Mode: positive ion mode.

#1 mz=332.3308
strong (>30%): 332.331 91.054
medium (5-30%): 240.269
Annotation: Benzyl-dimethyl-tetradecylammonium, CCCCCCCCCCCCCC[N+](C)(C)Cc1ccccc1 or a close isomer (C23H42N, [M]+). Class: Benzene and substituted derivatives. Retention 10.8 min.
Fragment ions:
  332.331 precursor
  240.269 C16H34N+ (C7H8 lost)
  91.054 C7H7+
Candidates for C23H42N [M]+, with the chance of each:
  Benzyl-dimethyl-tetradecylammonium, CCCCCCCCCCCCCC[N+](C)(C)Cc1ccccc1: 0.95
  other: 0.05

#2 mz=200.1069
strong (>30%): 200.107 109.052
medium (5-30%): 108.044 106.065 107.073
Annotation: Ion C13H14NO+, likely [M+H]+ of C13H13NO; structure open. Class: Benzene and substituted derivatives. Retention 10.8 min.
Fragment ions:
  200.107 precursor
  109.052 C6H7NO+•
  108.044 C6H6NO+ (C7H8 lost)
  107.073 C7H9N+•
  106.065 C7H8N+ (C6H6O lost)

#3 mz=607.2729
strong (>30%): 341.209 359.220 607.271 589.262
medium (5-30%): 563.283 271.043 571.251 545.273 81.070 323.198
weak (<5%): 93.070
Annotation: Ion C29H44NaO12+, likely [M+Na]+ of C29H44O12; structure open. Retention 10.8 min.
Fragment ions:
  607.271 precursor
  589.262 C29H42NaO11+ (H2O lost)
  563.283 C28H44NaO10+ (CO2 lost)
  545.273 C28H42NaO9+ (CH2O3 lost)
  359.220 C20H32NaO4+
  341.209 C20H30NaO3+
  323.198 C20H28NaO2+
  271.043 C9H12NaO8+
  93.070 C7H9+
  81.070 C6H9+

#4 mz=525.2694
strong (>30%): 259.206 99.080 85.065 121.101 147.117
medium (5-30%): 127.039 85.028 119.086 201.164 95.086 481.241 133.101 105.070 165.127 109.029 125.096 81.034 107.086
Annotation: The ion is C27H41O10+. Retention 10.8 min.
Fragment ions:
  259.206 C18H27O+
  201.164 C15H21+
  165.127 C11H17O+
  147.117 C11H15+
  133.101 C10H13+
  127.039 C6H7O3+
  125.096 C8H13O+
  121.101 C9H13+
  119.086 C9H11+
  109.029 C6H5O2+
  107.086 C8H11+
  105.070 C8H9+
  99.080 C6H11O+
  95.086 C7H11+
  85.065 C5H9O+
  85.028 C4H5O2+
  81.034 C5H5O+

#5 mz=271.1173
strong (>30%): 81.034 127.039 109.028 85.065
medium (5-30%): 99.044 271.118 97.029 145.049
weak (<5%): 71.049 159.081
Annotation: The ion is C13H19O6+. Retention 10.7 min.
Fragment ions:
  271.118 precursor
  159.081 C11H11O+ (C2H8O5 lost)
  145.049 C6H9O4+ (C7H10O2 lost)
  127.039 C6H7O3+ (C7H12O3 lost)
  109.028 C6H5O2+ (C7H14O4 lost)
  99.044 C5H7O2+ (C8H12O4 lost)
  97.029 C5H5O2+ (C8H14O4 lost)
  85.065 C5H9O+ (C8H10O5 lost)
  81.034 C5H5O+ (C8H14O5 lost)
  71.049 C4H7O+

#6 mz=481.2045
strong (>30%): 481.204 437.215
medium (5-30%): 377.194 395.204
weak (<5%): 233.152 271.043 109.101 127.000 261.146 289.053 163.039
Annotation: Ion C22H34NaO10+, likely [M+Na]+ of C22H34O10; structure open. Retention 10.7 min.
Fragment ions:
  481.204 precursor
  437.215 C21H34NaO8+ (CO2 lost)
  395.204 C19H32NaO7+ (C3H2O3 lost)
  377.194 C19H30NaO6+ (C3H4O4 lost)
  289.053 C9H14NaO9+ (C13H20O lost)
  271.043 C9H12NaO8+
  261.146 C14H22NaO3+
  233.152 C13H22NaO2+
  163.039 C9H7O3+
  127.000 C3H4NaO4+
  109.101 C8H13+

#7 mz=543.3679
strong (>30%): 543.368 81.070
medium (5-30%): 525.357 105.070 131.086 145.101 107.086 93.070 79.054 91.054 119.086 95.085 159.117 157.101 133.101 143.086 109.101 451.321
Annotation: The ion is C33H51O6+. Retention 10.7 min.
Fragment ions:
  543.368 precursor
  525.357 C33H49O5+ (H2O lost)
  451.321 C30H43O3+ (C3H8O3 lost)
  159.117 C12H15+
  157.101 C12H13+
  145.101 C11H13+
  143.086 C11H11+
  133.101 C10H13+
  131.086 C10H11+
  119.086 C9H11+
  109.101 C8H13+
  107.086 C8H11+
  105.070 C8H9+
  95.085 C7H11+
  93.070 C7H9+
  91.054 C7H7+
  81.070 C6H9+
  79.054 C6H7+

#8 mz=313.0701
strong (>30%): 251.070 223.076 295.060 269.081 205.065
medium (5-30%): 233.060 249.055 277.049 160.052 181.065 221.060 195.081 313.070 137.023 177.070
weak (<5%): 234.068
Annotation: Ion C17H13O6+, likely [M+H]+ of C17H12O6; structure open. Class: Naphthalenes. Retention 10.6 min.
Fragment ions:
  313.070 precursor
  295.060 C17H11O5+ (H2O lost)
  277.049 C17H9O4+ (2 H2O lost)
  269.081 C16H13O4+ (CO2 lost)
  251.070 C16H11O3+ (CH2O3 lost)
  249.055 C16H9O3+ (CH2O2 + H2O lost)
  233.060 C16H9O2+ (CH4O4 lost)
  223.076 C15H11O2+ (C2H2O4 lost)
  221.060 C15H9O2+ (C2H4O4 lost)
  205.065 C15H9O+ (C2H4O5 lost)
  195.081 C14H11O+ (C3H2O5 lost)
  181.065 C13H9O+ (C4H4O5 lost)
  177.070 C14H9+ (C3H4O6 lost)
  160.052 C10H8O2+•
  137.023 C7H5O3+ (C10H8O3 lost)

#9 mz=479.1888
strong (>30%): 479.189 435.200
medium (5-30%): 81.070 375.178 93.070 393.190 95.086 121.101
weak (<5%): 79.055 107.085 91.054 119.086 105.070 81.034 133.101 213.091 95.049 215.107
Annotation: Ion C22H32NaO10+, likely [M+Na]+ of C22H32O10; structure open. Retention 10.6 min.
Fragment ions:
  479.189 precursor
  435.200 C21H32NaO8+ (CO2 lost)
  375.178 C19H28NaO6+ (C3H4O4 lost)
  215.107 C14H15O2+
  213.091 C14H13O2+
  133.101 C10H13+
  121.101 C9H13+
  119.086 C9H11+
  107.085 C8H11+
  105.070 C8H9+
  95.086 C7H11+
  95.049 C6H7O+
  93.070 C7H9+
  91.054 C7H7+
  81.070 C6H9+
  81.034 C5H5O+
  79.055 C6H7+

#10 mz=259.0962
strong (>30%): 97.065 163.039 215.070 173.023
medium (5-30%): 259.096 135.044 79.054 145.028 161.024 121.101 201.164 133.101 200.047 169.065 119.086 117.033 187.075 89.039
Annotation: The ion is C15H15O4+. Retention 10.8 min.
Fragment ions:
  259.096 precursor
  215.070 C13H11O3+ (C2H4O lost)
  187.075 C12H11O2+ (C3H4O2 lost)
  169.065 C12H9O+ (C3H6O3 lost)
  163.039 C9H7O3+ (C6H8O lost)
  161.024 C9H5O3+ (C6H10O lost)
  145.028 C9H5O2+ (C6H10O2 lost)
  135.044 C8H7O2+ (C7H8O2 lost)
  119.086 C9H11+ (C6H4O4 lost)
  117.033 C8H5O+ (C7H10O3 lost)
  97.065 C6H9O+ (C9H6O3 lost)
  89.039 C7H5+ (C8H10O4 lost)
  79.054 C6H7+ (C9H8O4 lost)

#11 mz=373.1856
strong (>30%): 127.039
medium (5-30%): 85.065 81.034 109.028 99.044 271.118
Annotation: The ion is C18H29O8+. Retention 11.0 min.
Fragment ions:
  271.118 C13H19O6+ (C5H10O2 lost)
  127.039 C6H7O3+
  109.028 C6H5O2+
  99.044 C5H7O2+
  85.065 C5H9O+
  81.034 C5H5O+

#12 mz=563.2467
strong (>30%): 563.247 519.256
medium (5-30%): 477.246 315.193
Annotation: Ion C27H40NaO11+, likely [M+Na]+ of C27H40O11; structure open. Retention 10.6 min.
Fragment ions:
  563.247 precursor
  519.256 C26H40NaO9+ (CO2 lost)
  477.246 C24H38NaO8+ (C3H2O3 lost)
  315.193 C18H28NaO3+

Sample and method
Sample origin: Solanum lycopersicum
Acquired on: Q Exactive
Study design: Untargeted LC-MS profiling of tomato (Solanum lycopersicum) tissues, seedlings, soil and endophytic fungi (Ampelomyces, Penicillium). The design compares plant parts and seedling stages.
Time: 3 days post planting
Method: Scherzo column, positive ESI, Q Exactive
Extract: methanol-water (1:1)
Material: Seedling
Project: Tomato Endophyte Positive Mode
